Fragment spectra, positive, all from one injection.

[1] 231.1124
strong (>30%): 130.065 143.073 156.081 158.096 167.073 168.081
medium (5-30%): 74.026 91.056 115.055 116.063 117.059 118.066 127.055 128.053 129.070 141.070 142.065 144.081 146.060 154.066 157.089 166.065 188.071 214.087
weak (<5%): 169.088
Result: Putatively Tetrahydroharman-3-carboxylic acid (C13H14N2O2, [M+H]+): N1C(C(=O)O)Cc2c([nH]c3ccccc23)C1C. (Alkaloids and derivatives / Harmala alkaloids). It comes off at 5.5 min.
Peaks:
  m/z 115.055 C9H7+ (C4H8N2O2 lost)
  m/z 118.066 C8H8N+ (C5H7NO2 lost)
  m/z 127.055 C10H7+ (C3H8N2O2 lost)
  m/z 129.070 C10H9+ (C3H6N2O2 lost)
  m/z 130.065 C9H8N+ indolylmethyl (quinolinium)
  m/z 141.070 C11H9+ (C2H6N2O2 lost)
  m/z 142.065 C10H8N+ (C3H7NO2 lost)
  m/z 144.081 C10H10N+ (C3H5NO2 lost)
  m/z 146.060 C9H8NO+ (C4H7NO lost)
  m/z 154.066 C11H8N+ (C2H7NO2 lost)
  m/z 156.081 C11H10N+ (C2H5NO2 lost)
  m/z 158.096 C11H12N+ (C2H3NO2 lost)
  m/z 168.081 C12H10N+ (CH5NO2 lost)

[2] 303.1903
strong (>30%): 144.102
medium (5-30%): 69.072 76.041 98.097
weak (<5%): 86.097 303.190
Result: C14H27N2O5+; most likely C14H26N2O5 as [M+H]+. No structure assigned. Class: Carboxylic acids and derivatives. Estimated probability 0.93. It comes off at 5.5 min.
Peaks:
  m/z 76.041 C2H6NO2+
  m/z 86.097 C5H12N+
  m/z 98.097 C6H12N+
  m/z 144.102 C7H14NO2+ (C7H13NO3 lost)
  m/z 303.190 precursor

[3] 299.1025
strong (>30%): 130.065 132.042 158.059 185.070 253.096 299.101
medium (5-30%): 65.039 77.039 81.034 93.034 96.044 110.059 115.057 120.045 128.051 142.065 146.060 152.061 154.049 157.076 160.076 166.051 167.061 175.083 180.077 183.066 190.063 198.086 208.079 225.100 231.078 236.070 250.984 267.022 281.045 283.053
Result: Ion formula C16H15N2O4+; adduct and structure open. Estimated probability 0.99. It comes off at 5.6 min.
Peaks:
  m/z 65.039 C5H5+
  m/z 77.039 C6H5+
  m/z 81.034 C5H5O+
  m/z 93.034 C6H5O+
  m/z 96.044 C5H6NO+
  m/z 120.045 C7H6NO+ (C9H9NO3 lost)
  m/z 130.065 C9H8N+ (C7H7NO4 lost)
  m/z 142.065 C10H8N+ (C6H7NO4 lost)
  m/z 146.060 C9H8NO+ (C7H7NO3 lost)
  m/z 154.049 C7H8NO3+ (C9H7NO lost)
  m/z 157.076 C10H9N2+ (C6H6O4 lost)
  m/z 158.059 C10H8NO+ (C6H7NO3 lost)
  m/z 160.076 C10H10NO+ (C6H5NO3 lost)
  m/z 166.051 C8H8NO3+ (C8H7NO lost)
  m/z 167.061 C11H7N2+ (C5H8O4 lost)
  m/z 183.066 C9H11O4+ (C7H4N2 lost)
  m/z 185.070 C11H9N2O+ (C5H6O3 lost)
  m/z 231.078 C12H11N2O3+ (C4H4O lost)
  m/z 236.070 C15H10NO2+ (CH5NO2 lost)
  m/z 253.096 C15H13N2O2+ (CH2O2 lost)
  m/z 299.101 precursor

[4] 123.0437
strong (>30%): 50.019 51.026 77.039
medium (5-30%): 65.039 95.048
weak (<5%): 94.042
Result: Ion formula C7H7O2+; adduct and structure open. Estimated probability 0.99. It comes off at 5.6 min.
Peaks:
  m/z 65.039 C5H5+ (C2H2O2 lost)
  m/z 77.039 C6H5+ (CH2O2 lost)
  m/z 95.048 C6H7O+ (CO lost)

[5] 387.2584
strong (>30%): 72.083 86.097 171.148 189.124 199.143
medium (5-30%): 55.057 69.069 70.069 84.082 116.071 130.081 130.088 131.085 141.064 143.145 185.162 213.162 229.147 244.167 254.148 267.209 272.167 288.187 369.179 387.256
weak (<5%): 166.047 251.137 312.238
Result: C18H35N4O5+; most likely C18H34N4O5 as [M+H]+. No structure assigned. Class: Polypeptides. Estimated probability 0.94. It comes off at 5.6 min.
Peaks:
  m/z 84.082 C5H10N+
  m/z 86.097 C5H12N+
  m/z 116.071 C5H10NO2+
  m/z 131.085 C10H11+
  m/z 166.047 C3H8N3O5+
  m/z 171.148 C9H19N2O+
  m/z 189.124 C8H17N2O3+ (C10H18N2O2 lost)
  m/z 199.143 C10H19N2O2+ (C8H16N2O3 lost)
  m/z 213.162 C16H21+ (C2H14N4O5 lost)
  m/z 254.148 C12H20N3O3+ (C6H15NO2 lost)
  m/z 267.209 C15H27N2O2+ (C3H8N2O3 lost)
  m/z 387.256 precursor

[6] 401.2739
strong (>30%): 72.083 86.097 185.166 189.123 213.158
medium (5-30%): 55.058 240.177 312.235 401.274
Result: C19H37N4O5+; most likely C19H36N4O5 as [M+H]+. No structure assigned. Class: Polypeptides. Estimated probability 0.96. It comes off at 5.6 min.
Peaks:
  m/z 86.097 C5H12N+
  m/z 185.166 C10H21N2O+
  m/z 189.123 C8H17N2O3+
  m/z 401.274 precursor

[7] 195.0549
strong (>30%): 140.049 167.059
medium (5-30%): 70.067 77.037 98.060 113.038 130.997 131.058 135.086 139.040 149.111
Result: Ion formula C12H7N2O+; adduct and structure open. Another ion of the same compound would help confirm this. Estimated probability 0.98. It comes off at 5.6 min.
Peaks:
  m/z 113.038 C9H5+ (C3H2N2O lost)
  m/z 140.049 C10H6N+ (C2HNO lost)

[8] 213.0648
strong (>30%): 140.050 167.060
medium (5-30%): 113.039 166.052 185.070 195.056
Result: C12H9N2O2+; most likely C12H8N2O2 as [M+H]+. No structure assigned. Estimated probability 0.99. It comes off at 5.6 min.
Structure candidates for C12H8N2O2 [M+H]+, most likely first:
  1H-pyrrolo[3,2-h]quinoline-2-carboxylic acid, O=C(O)c1cc2ccc3cccnc3c2[nH]1 0.06
  9H-pyrido[3,4-b]indole-3-carboxylic acid, O=C(O)c1cc2c(cn1)[nH]c1ccccc12 0.06
  none of these 0.88
Peaks:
  m/z 113.039 C9H5+ (C3H4N2O2 lost)
  m/z 140.050 C10H6N+ (C2H3NO2 lost)
  m/z 167.060 C11H7N2+ (CH2O2 lost)
  m/z 185.070 C11H9N2O+ (CO lost)
  m/z 195.056 C12H7N2O+ (H2O lost)

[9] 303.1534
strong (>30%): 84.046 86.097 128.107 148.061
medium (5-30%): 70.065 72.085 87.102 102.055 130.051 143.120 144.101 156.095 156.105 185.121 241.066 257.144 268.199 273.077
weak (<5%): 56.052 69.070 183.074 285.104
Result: C13H23N2O6+; most likely C13H22N2O6 as [M+H]+. No structure assigned. Estimated probability 0.96. It comes off at 5.7 min.
Peaks:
  m/z 69.070 C5H9+
  m/z 70.065 C4H8N+
  m/z 86.097 C5H12N+
  m/z 102.055 C4H8NO2+
  m/z 128.107 C7H14NO+ (C6H9NO5 lost)
  m/z 130.051 C5H8NO3+ (C8H15NO3 lost)
  m/z 144.101 C7H14NO2+ (C6H9NO4 lost)
  m/z 148.061 C5H10NO4+ (C8H13NO2 lost)

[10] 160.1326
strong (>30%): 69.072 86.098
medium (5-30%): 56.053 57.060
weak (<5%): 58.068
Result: Ion formula C8H18NO2+; adduct and structure open. Class: Carboxylic acids and derivatives. Estimated probability 1.00. It comes off at 5.7 min.
Peaks:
  m/z 86.098 C5H12N+ (C3H6O2 lost)

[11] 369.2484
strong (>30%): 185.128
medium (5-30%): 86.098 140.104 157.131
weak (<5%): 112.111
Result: Ion formula C18H33N4O4+; adduct and structure open. Class: Carboxylic acids and derivatives. Estimated probability 0.99. It comes off at 5.7 min.
Peaks:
  m/z 86.098 C5H12N+
  m/z 112.111 C7H14N+
  m/z 185.128 C9H17N2O2+ (C9H16N2O2 lost)

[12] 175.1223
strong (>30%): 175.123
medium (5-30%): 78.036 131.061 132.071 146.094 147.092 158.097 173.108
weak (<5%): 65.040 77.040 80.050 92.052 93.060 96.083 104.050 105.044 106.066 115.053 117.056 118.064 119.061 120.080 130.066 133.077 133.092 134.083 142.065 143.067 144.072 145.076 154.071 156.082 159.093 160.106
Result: C11H15N2+; most likely C11H14N2 as [M+H]+. No structure assigned. Estimated probability 0.99. It comes off at 5.8 min.
Peaks:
  m/z 80.050 C5H6N+ (C6H9N lost)
  m/z 104.050 C7H6N+ (C4H9N lost)
  m/z 105.044 C6H5N2+ (C5H10 lost)
  m/z 106.066 C7H8N+ (C4H7N lost)
  m/z 119.061 C7H7N2+ (C4H8 lost)
  m/z 120.080 C8H10N+ (C3H5N lost)
  m/z 130.066 C9H8N+ (C2H7N lost)
  m/z 131.061 C8H7N2+ (C3H8 lost)
  m/z 145.076 C9H9N2+ (C2H6 lost)
  m/z 147.092 C9H11N2+ (C2H4 lost)
  m/z 158.097 C11H12N+ (NH3 lost)
  m/z 175.123 precursor

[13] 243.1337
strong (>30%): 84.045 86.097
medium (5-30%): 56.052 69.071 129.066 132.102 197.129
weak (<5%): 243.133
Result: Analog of Pyroglutamylvaline (CC(C)C(NC(=O)C1CCC(=O)N1)C(=O)O); mass difference +14.0157, +CH2. (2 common, 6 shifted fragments) Formula C11H18N2O4, [M+H]+. Suggests one more CH2 (methylated form or homolog). The link is tentative. It comes off at 5.8 min.
Peaks:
  m/z 69.071 C5H9+ (C6H10N2O4 lost)
  m/z 84.045 C4H6NO+ (C7H13NO3 lost)
  m/z 86.097 C5H12N+ (C6H7NO4 lost)
  m/z 129.066 C5H9N2O2+ (C6H10O2 lost)
  m/z 132.102 C6H14NO2+ (C5H5NO2 lost)
  m/z 197.129 C10H17N2O2+ (CH2O2 lost)
  m/z 243.133 precursor

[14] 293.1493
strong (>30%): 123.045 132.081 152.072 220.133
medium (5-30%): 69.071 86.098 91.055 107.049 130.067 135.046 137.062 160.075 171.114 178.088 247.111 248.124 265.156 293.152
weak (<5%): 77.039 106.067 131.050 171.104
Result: C15H21N2O4+; most likely C15H20N2O4 as [M+H]+. No structure assigned. Estimated probability 0.87. It comes off at 5.8 min.
Peaks:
  m/z 69.071 C5H9+
  m/z 77.039 C6H5+
  m/z 86.098 C5H12N+
  m/z 91.055 C7H7+
  m/z 107.049 C7H7O+ (C8H14N2O3 lost)
  m/z 123.045 C7H7O2+ (C8H14N2O2 lost)
  m/z 131.050 C9H7O+ (C6H14N2O3 lost)
  m/z 132.081 C9H10N+ (C6H11NO4 lost)
  m/z 152.072 C8H10NO2+ (C7H11NO2 lost)
  m/z 160.075 C10H10NO+ (C5H11NO3 lost)
  m/z 171.114 C8H15N2O2+ (C7H6O2 lost)
  m/z 220.133 C13H18NO2+ (C2H3NO2 lost)
  m/z 265.156 C14H21N2O3+ (CO lost)
  m/z 293.152 precursor

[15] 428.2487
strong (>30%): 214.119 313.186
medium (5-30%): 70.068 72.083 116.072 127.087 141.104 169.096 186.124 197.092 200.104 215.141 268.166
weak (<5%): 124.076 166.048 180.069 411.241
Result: C19H34N5O6+; most likely C19H33N5O6 as [M+H]+. No structure assigned. Class: Carboxylic acids and derivatives. Estimated probability 0.99. It comes off at 5.8 min.
Structure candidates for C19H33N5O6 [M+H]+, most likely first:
  CC(C)C(N)C(=O)NC(CC(N)=O)C(=O)NC(C(=O)N1CCCC1C(=O)O)C(C)C (in silico) 0.10
  CC(C)C(NC(=O)C(N)CC(N)=O)C(=O)NC(C(=O)N1CCCC1C(=O)O)C(C)C (in silico) 0.06
  none of these 0.84
Peaks:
  m/z 116.072 C5H10NO2+
  m/z 124.076 C7H10NO+
  m/z 127.087 C6H11N2O+
  m/z 186.124 C8H16N3O2+
  m/z 197.092 C9H13N2O3+
  m/z 200.104 C8H14N3O3+
  m/z 214.119 C9H16N3O3+
  m/z 268.166 C13H22N3O3+ (C6H12N2O3 lost)
  m/z 313.186 C14H25N4O4+ (C5H9NO2 lost)

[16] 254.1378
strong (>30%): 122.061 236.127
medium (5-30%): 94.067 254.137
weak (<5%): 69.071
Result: C13H20NO4+; most likely C13H19NO4 as [M+H]+. No structure assigned. Estimated probability 0.94. It comes off at 5.8 min.
Peaks:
  m/z 122.061 C7H8NO+ (C6H12O3 lost)
  m/z 236.127 C13H18NO3+ (H2O lost)
  m/z 254.137 precursor

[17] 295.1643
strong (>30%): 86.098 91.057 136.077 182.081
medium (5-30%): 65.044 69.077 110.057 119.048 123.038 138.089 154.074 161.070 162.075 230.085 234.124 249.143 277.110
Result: C15H23N2O4+; most likely C15H22N2O4 as [M+H]+. No structure assigned. Class: Carboxylic acids and derivatives. Estimated probability 0.95. It comes off at 5.8 min.
Structure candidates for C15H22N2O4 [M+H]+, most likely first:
  H-Leu-Tyr-OH, CC(C)CC(N)C(=O)NC(Cc1ccc(O)cc1)C(=O)O 0.31
  CCCCC(NC(=O)C(N)Cc1ccc(O)cc1)C(=O)O 0.24
  H-Tyr-Leu-OH, CC(C)CC(NC(=O)C(N)Cc1ccc(O)cc1)C(=O)O 0.05
  Ile-Tyr, CCC(C)C(N)C(=O)NC(Cc1ccc(O)cc1)C(=O)O 0.04
  none of these 0.36
Peaks:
  m/z 119.048 C8H7O+ (C7H16N2O3 lost)
  m/z 136.077 C8H10NO+ (C7H13NO3 lost)
  m/z 161.070 C9H9N2O+ (C6H14O3 lost)
  m/z 162.075 C6H12NO4+ (C9H11N lost)
  m/z 182.081 C9H12NO3+ (C6H11NO lost)

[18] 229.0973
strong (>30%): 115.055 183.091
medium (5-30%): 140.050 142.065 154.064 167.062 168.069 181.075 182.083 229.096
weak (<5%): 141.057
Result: C13H13N2O2+; most likely C13H12N2O2 as [M+H]+. No structure assigned. Estimated probability 0.89. It comes off at 5.9 min.
Structure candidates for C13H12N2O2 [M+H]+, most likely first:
  CC1=NC(C(=O)O)Cc2c1[nH]c1ccccc21 0.36
  CC1=NCC(C(=O)O)c2c1[nH]c1ccccc21 0.04
  none of these 0.60
Peaks:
  m/z 115.055 C9H7+ (C4H6N2O2 lost)
  m/z 140.050 C10H6N+ (C3H7NO2 lost)
  m/z 142.065 C10H8N+ (C3H5NO2 lost)
  m/z 154.064 C11H8N+ (C2H5NO2 lost)
  m/z 167.062 C11H7N2+ (C2H6O2 lost)
  m/z 181.075 C12H9N2+ (CH4O2 lost)
  m/z 183.091 C12H11N2+ (CH2O2 lost)
  m/z 229.096 precursor

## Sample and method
Source given for the study: vinegar
Acquired on: Agilent 5977B,  TripleTOF5600
Material: commercial vinegar
Data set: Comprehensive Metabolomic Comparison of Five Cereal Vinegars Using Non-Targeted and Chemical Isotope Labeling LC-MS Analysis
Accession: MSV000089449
